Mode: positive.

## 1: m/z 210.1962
[153.139,10000] (C9H17N2+ (C3H7N lost))
[138.128,4292] (C9H16N+ (C3H8N2 lost))
[210.196,2310] (precursor)
[98.096,1510] (C6H12N+)
[113.107,1059] (C6H13N2+ (C6H11N lost))
[193.170,953] (C12H21N2+ (NH3 lost))
[96.081,508] (C6H10N+)
[150.091,341]
Result: C12H24N3+; most likely C12H23N3 as [M+H]+. No structure assigned. Elutes at 17.3 min.

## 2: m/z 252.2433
[140.143,10000] (C9H18N+)
[153.138,4607] (C9H17N2+ (C6H13N lost))
[252.246,1786] (precursor)
[195.185,1658] (C12H23N2+ (C3H7N lost))
[180.174,1360] (C12H22N+ (C3H8N2 lost))
[138.128,1038] (C9H16N+)
[98.096,557] (C6H12N+)
[155.154,545] (C9H19N2+ (C6H11N lost))
Result: C15H30N3+; most likely C15H29N3 as [M+H]+. No structure assigned. Elutes at 18.0 min.

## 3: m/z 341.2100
[163.112,10000] (C11H15O+)
[135.080,5635] (C9H11O+)
[151.075,2935] (C9H11O2+)
[219.138,2859] (C14H19O2+)
[107.049,1041] (C7H7O+)
[201.127,927] (C14H17O+)
[341.213,864] (precursor)
[149.096,714] (C10H13O+)
[138.128,643]
[149.060,504] (C9H9O2+)
[179.107,438] (C11H15O2+)
[91.054,370]
[175.112,328]
[191.107,322]
[173.096,303]
Result: Ion formula C22H29O3+; adduct and structure open. Elutes at 18.1 min.

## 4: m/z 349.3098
[349.309,10000] (precursor)
[109.101,6558] (C8H13+)
[123.117,4331] (C9H15+)
[151.148,3098] (C11H19+)
[97.065,2856] (C6H9O+)
[95.086,2759] (C7H11+)
[237.145,2515]
[111.117,2368] (C8H15+)
[137.132,2223] (C10H17+)
[123.080,1813] (C8H11O+)
[125.096,1594] (C8H13O+)
[149.132,1559] (C11H17+)
[97.101,1552] (C7H13+)
[165.164,1122] (C12H21+)
[127.112,1069] (C8H15O+)
[125.132,1005] (C9H17+)
[121.101,930] (C9H13+)
[107.086,780] (C8H11+)
Result: Ion formula C23H41O2+; adduct and structure open. Elutes at 18.2 min.

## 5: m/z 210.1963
[153.138,10000] (C9H17N2+ (C3H7N lost))
[138.128,4292] (C9H16N+ (C3H8N2 lost))
[210.195,1738] (precursor)
[98.096,1462] (C6H12N+)
[113.107,1041] (C6H13N2+ (C6H11N lost))
[193.169,770] (C12H21N2+ (NH3 lost))
[148.112,448]
[150.092,386]
[96.081,327]
Result: C12H24N3+; most likely C12H23N3 as [M+H]+. No structure assigned. Elutes at 18.3 min.

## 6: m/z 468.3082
[143.070,10000] (C7H11O3+)
[133.086,6575] (C6H13O3+)
[104.107,5834] (C5H14NO+)
[109.101,5656] (C8H13+)
[184.073,5244] (C5H15NO4P+)
[163.112,4693] (C11H15O+)
[121.065,4494] (C8H9O+)
[140.143,4344] (C9H18N+)
[149.059,4007] (C9H9O2+)
[99.044,3985] (C5H7O2+)
[100.112,3020] (C6H14N+)
[227.199,2931]
[325.164,2858]
[151.148,2816] (C11H19+)
[123.117,2582] (C9H15+)
[177.110,2393]
[97.101,2266] (C7H13+)
[135.119,2207]
Result: lysophosphatidylcholine; LPC 14:0; C22H46NO7P; [M+H]+. Elutes at 18.6 min.

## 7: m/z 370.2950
[227.127,10000] (C12H19O4+)
[165.091,6953] (C10H13O2+)
[121.065,6069] (C8H9O+)
[133.086,2172]
[352.326,894]
[139.075,720] (C8H11O2+)
[209.118,568]
[328.083,529]
[147.079,503]
[247.202,409]
[191.092,388]
[246.165,386]
[145.997,371]
[341.369,346]
Result: C21H40NO4+; most likely C21H36O4 as [M+NH4]+. No structure assigned. Likely class: Phenol ethers. Elutes at 18.6 min.
Candidates for C21H36O4 [M+NH4]+, with the chance of each: CCCCCCC(C)(C)c1ccc(OCCOCCOCCO)cc1 0.29; none of these 0.71

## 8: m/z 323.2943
[123.117,10000] (C9H15+)
[323.294,7368] (precursor)
[109.101,6729] (C8H13+)
[267.159,4084]
[95.086,4067] (C7H11+)
[151.148,3093] (C11H19+)
[137.132,2482] (C10H17+)
[305.283,2316] (C21H37O+ (H2O lost))
[121.101,2249] (C9H13+)
[149.132,2159] (C11H17+)
[135.080,2034] (C9H11O+)
[305.246,2032]
[191.179,1920] (C14H23+)
[163.148,1904] (C12H19+)
[135.117,1752] (C10H15+)
[97.101,1709] (C7H13+)
[201.127,1616]
[113.060,1493] (C6H9O2+)
Result: Ion formula C21H39O2+; adduct and structure open. Elutes at 18.9 min.

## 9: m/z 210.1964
[153.138,10000] (C9H17N2+ (C3H7N lost))
[138.128,4177] (C9H16N+ (C3H8N2 lost))
[210.195,1851] (precursor)
[98.096,1638] (C6H12N+)
[193.170,836] (C12H21N2+ (NH3 lost))
[113.107,833] (C6H13N2+ (C6H11N lost))
[150.091,423]
[148.112,374]
[192.137,338]
[149.120,306]
Result: C12H24N3+; most likely C12H23N3 as [M+H]+. No structure assigned. Elutes at 19.4 min.

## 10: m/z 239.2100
[239.212,10000] (precursor)
[182.154,4502] (C11H20NO+ (C3H7N lost))
[222.185,1627] (C14H24NO+ (NH3 lost))
[196.170,1525] (C12H22NO+ (C2H5N lost))
[221.201,980] (C14H25N2+ (H2O lost))
[164.143,912] (C11H18N+ (C3H9NO lost))
[139.112,882] (C9H15O+)
[124.112,877] (C8H14N+)
[125.096,717] (C8H13O+)
[138.128,708] (C9H16N+)
[98.097,590] (C6H12N+)
[126.128,374] (C8H16N+)
[127.131,349]
[139.123,344] (C8H15N2+)
[95.086,339] (C7H11+)
[178.159,294] (C12H20N+ (C2H7NO lost))
[140.126,242]
[109.101,242] (C8H13+)
Result: C14H27N2O+; most likely C14H26N2O as [M+H]+. No structure assigned. Elutes at 19.6 min.

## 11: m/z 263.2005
[263.200,10000] (precursor)
[175.112,3792] (C12H15O+ (C5H12O lost))
[151.075,2500] (C9H11O2+)
[179.107,2246] (C11H15O2+ (C6H12 lost))
[135.080,2119] (C9H11O+)
[149.096,2115] (C10H13O+)
[123.117,1052] (C9H15+)
[165.091,982] (C10H13O2+ (C7H14 lost))
[189.127,767] (C13H17O+ (C4H10O lost))
[161.096,762] (C11H13O+)
[245.190,540] (C17H25O+ (H2O lost))
[147.080,457] (C10H11O+)
[132.138,350]
[177.127,328] (C12H17O+ (C5H10O lost))
[163.112,301] (C11H15O+)
[207.138,247] (C13H19O2+ (C4H8 lost))
[107.049,232] (C7H7O+)
[97.101,220] (C7H13+)
Result: Ion formula C17H27O2+; adduct and structure open. Elutes at 19.9 min.

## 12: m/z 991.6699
[184.073,10000] (C5H15NO4P+)
[104.107,5566] (C5H14NO+)
[496.339,2239]
[478.329,870]
[125.000,373]
[313.274,323]
Result: Ion formula C48H101N2O14P2+; adduct and structure open. Likely class: Glycerophospholipids. Elutes at 20.0 min.

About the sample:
Organism: Homo sapiens
Acquired on: LTQ Orbitrap Velos
Treatment: mock infection
Method: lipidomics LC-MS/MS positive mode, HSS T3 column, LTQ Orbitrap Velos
Time: 0 h
Material: primary human airway epithelial cells
Title: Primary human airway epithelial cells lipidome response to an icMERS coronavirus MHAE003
